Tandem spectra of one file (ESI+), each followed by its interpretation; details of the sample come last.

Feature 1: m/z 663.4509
strong (over 20%): m/z 383.139 [C22H24O4P+] / 439.201 [C26H32O4P+] / 495.264 [C30H40O4P+] / 551.327 [C34H48O4P+] / 607.389 [C38H56O4P+ (loss of C4H8)]
weak (up to 20%): m/z 57.070 / 327.076 [C18H16O4P+] / 384.143 / 440.205 / 496.267 / 552.331 / 608.392 / 663.451 [C42H64O4P+ precursor]
-> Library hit: Tris(2,4-di-tert-butylphenyl)phosphate; C42H63O4P; [M+H]+; CC(C)(C)c1ccc(OP(=O)(Oc2ccc(C(C)(C)C)cc2C(C)(C)C)Oc2ccc(C(C)(C)C)cc2C(C)(C)C)c(C(C)(C)C)c1. Compound class: Organic acids and derivatives > Organic phosphoric acids and derivatives. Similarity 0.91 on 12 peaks. RT 11.4 min.

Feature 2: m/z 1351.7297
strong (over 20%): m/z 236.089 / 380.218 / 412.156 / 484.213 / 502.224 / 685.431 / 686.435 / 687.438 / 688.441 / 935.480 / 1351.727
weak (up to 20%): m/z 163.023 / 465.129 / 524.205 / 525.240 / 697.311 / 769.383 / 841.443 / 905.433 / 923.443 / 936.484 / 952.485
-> No confident match or formula. RT 11.4 min.

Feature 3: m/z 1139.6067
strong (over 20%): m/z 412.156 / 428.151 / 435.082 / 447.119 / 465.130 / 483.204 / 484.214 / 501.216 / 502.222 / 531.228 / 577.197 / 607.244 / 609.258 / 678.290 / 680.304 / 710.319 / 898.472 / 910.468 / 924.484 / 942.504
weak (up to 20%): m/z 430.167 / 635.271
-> No annotation. RT 11.4 min.

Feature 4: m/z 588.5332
strong (over 20%): m/z 62.060 [C2H8NO+] / 306.278 [C20H36NO+] / 308.294 [C20H38NO+]
weak (up to 20%): m/z 307.283 / 324.289 [C20H38NO2+] / 326.304 [C20H40NO2+]
-> Likely formula C38H69NO3 ([M+H]+, ion C38H70NO3+). Class: Fatty Acyls. RT 11.4 min.
Chance of each structure for C38H69NO3 [M+H]+: CCCCCC=CCC=CCCCCCCCC(=O)NCCOC(=O)CCCCCCCC=CCCCCCCCC (in silico): 0.19; none of these: 0.81

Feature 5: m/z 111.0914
strong (over 20%): m/z 70.065 [C4H8N+ (loss of C2H3N)] / 111.091 [C6H11N2+ precursor]
weak (up to 20%): m/z 54.034 [C3H4N+ (loss of C3H7N)] / 56.050 [C3H6N+ (loss of C3H5N)] / 58.065 [C3H8N+ (loss of C3H3N)] / 68.049 [C4H6N+ (loss of C2H5N)] / 69.045 [C3H5N2+ (loss of C3H6)] / 71.060 [C3H7N2+ (loss of C3H4)] / 71.073 / 82.065 [C5H8N+ (loss of CH3N)] / 83.060 [C4H7N2+ (loss of C2H4)] / 84.081 [C5H10N+ (loss of HCN)] / 85.076 [C4H9N2+ (loss of C2H2)] / 93.045 / 94.065 [C6H8N+ (loss of NH3)] / 95.060 [C5H7N2+ (loss of CH4)] / 96.068
-> Ion formula C6H11N2+; adduct and structure open. RT 11.5 min.

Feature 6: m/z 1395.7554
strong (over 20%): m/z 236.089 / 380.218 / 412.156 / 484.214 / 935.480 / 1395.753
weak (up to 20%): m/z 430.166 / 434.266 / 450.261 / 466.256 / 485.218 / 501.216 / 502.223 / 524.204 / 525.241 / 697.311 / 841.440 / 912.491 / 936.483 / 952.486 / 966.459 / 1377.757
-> No annotation. RT 11.5 min.

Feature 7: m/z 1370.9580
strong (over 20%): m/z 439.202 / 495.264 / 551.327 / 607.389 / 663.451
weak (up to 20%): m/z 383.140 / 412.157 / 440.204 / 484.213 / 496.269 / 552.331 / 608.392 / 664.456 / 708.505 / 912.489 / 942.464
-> No confident match or formula. RT 11.5 min.

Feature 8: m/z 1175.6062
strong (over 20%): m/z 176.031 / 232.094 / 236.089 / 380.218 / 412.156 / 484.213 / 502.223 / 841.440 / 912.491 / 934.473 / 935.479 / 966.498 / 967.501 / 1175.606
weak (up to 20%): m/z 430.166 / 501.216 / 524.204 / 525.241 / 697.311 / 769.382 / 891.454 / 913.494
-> No annotation. RT 11.5 min.

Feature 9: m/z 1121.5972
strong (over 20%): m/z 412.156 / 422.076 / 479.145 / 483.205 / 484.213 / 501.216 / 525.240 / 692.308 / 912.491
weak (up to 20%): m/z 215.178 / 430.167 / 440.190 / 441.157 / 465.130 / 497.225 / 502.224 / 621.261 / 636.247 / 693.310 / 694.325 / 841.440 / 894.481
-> Unassigned. RT 11.5 min.

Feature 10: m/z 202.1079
strong (over 20%): m/z 120.055 [C6H6N3+ (loss of C4H6N2)] / 161.082 [C8H9N4+ (loss of C2H3N)] / 202.108 [C10H12N5+ precursor]
weak (up to 20%): m/z 79.029 [C4H3N2+] / 93.044 [C5H5N2+] / 102.091 / 121.063 / 128.143 / 134.071 [C7H8N3+ (loss of C3H4N2)] / 160.073 / 162.090 / 165.091 / 179.092 / 183.101
-> Ion formula C10H12N5+; adduct and structure open. RT 11.5 min.

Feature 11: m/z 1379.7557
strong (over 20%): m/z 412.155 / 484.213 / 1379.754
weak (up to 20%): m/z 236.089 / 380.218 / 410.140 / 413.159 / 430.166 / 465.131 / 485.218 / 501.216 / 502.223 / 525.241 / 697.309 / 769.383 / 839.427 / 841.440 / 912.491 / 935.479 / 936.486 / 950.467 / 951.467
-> Unassigned. RT 11.6 min.

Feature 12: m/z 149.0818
strong (over 20%): m/z 67.029 [C3H3N2+ (loss of C4H6N2)] / 149.082 [C7H9N4+ precursor]
weak (up to 20%): m/z 107.060 [C6H7N2+ (loss of CH2N2)] / 108.056 [C5H6N3+ (loss of C2H3N)] / 108.068 [C6H8N2+•] / 109.076 [C6H9N2+ (loss of CN2)] / 122.071 [C6H8N3+ (loss of HCN)] / 140.081
-> Ion formula C7H9N4+; adduct and structure open. RT 11.6 min.

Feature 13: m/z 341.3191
strong (over 20%): m/z 69.070 [C5H9+] / 81.070 [C6H9+] / 83.085 [C6H11+] / 93.070 [C7H9+] / 95.085 [C7H11+] / 97.101 [C7H13+] / 107.085 [C8H11+] / 109.101 [C8H13+] / 121.101 / 123.116 [C9H15+] / 135.117 [C10H15+] / 137.132 [C10H17+] / 147.117 [C11H15+] / 149.132 [C11H17+] / 161.132 [C12H17+] / 163.148 [C12H19+] / 177.163 [C13H21+] / 203.179 [C15H23+] / 217.194 [C16H25+] / 231.210 [C17H27+] / 341.320 [C25H41+ precursor]
weak (up to 20%): m/z 189.163 [C14H21+]
-> Ion formula C25H41+; adduct and structure open. RT 11.6 min.

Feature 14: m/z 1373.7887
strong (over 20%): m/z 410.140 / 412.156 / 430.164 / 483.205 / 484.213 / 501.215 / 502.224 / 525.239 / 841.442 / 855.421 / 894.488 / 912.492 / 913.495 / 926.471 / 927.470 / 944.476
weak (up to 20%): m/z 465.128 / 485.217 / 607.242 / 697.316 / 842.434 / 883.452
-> Unassigned. RT 11.7 min.

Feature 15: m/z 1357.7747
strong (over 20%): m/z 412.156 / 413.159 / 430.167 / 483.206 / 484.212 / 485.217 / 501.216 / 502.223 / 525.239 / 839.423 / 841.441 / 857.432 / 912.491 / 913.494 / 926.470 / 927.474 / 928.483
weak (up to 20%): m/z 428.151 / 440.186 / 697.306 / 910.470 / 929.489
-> No annotation. RT 11.7 min.

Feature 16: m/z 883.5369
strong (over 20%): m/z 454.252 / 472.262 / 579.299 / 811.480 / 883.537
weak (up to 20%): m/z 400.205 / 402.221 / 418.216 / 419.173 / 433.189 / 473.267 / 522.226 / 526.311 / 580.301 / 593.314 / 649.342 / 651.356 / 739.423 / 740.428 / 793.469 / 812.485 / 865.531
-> Unassigned. RT 11.7 min.

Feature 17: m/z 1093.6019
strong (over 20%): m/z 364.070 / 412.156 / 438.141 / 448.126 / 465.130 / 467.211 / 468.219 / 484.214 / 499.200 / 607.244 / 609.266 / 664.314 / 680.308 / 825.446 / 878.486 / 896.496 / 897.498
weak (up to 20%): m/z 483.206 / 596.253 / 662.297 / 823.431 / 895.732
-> No annotation. RT 11.7 min.

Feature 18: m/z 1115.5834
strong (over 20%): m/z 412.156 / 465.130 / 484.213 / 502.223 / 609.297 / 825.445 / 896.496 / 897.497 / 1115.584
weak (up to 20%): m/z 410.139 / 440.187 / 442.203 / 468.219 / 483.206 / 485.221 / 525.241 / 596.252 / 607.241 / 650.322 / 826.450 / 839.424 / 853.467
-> Unknown. RT 11.7 min.

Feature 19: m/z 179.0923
strong (over 20%): m/z 137.082 [C6H9N4+ (loss of C2H2O)] / 179.092 [C8H11N4O+ precursor]
weak (up to 20%): m/z 56.013 [C2H2NO+] / 58.065 [C3H8N+] / 88.021 / 95.060 [C5H7N2+ (loss of C3H4N2O)] / 96.055 [C4H6N3+ (loss of C4H5NO)] / 97.039 [C4H5N2O+ (loss of C4H6N2)] / 97.076 [C5H9N2+ (loss of C3H2N2O)] / 110.071 [C5H8N3+ (loss of C3H3NO)] / 111.091 [C6H11N2+ (loss of C2N2O)] / 119.049 / 120.044 [C7H6NO+ (loss of CH5N3)] / 120.055 [C6H6N3+ (loss of C2H5NO)] / 121.076 [C7H9N2+ (loss of CH2N2O)] / 136.087 [C7H10N3+ (loss of HNCO)] / 137.061 / 138.066 [C6H8N3O+ (loss of C2H3N)] / 138.102 / 161.059 / 161.082 [C8H9N4+ (loss of H2O)] / 162.102
-> Ion formula C8H11N4O+; adduct and structure open. RT 11.7 min.

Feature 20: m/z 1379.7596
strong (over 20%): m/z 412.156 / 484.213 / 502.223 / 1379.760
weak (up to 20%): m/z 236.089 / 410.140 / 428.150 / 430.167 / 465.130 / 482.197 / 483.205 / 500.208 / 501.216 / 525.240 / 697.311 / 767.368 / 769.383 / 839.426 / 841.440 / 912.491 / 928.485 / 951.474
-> Not annotated. RT 11.7 min.

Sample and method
Sample origin: Alternaria
Acquired on: Q Exactive
Sample: method: C18 reverse phase, positive ESI, Q Exactive; material: fungal culture extract; time: 3 weeks; extract: ethyl acetate
Project: Chemical and Genetic Fungal Diversity
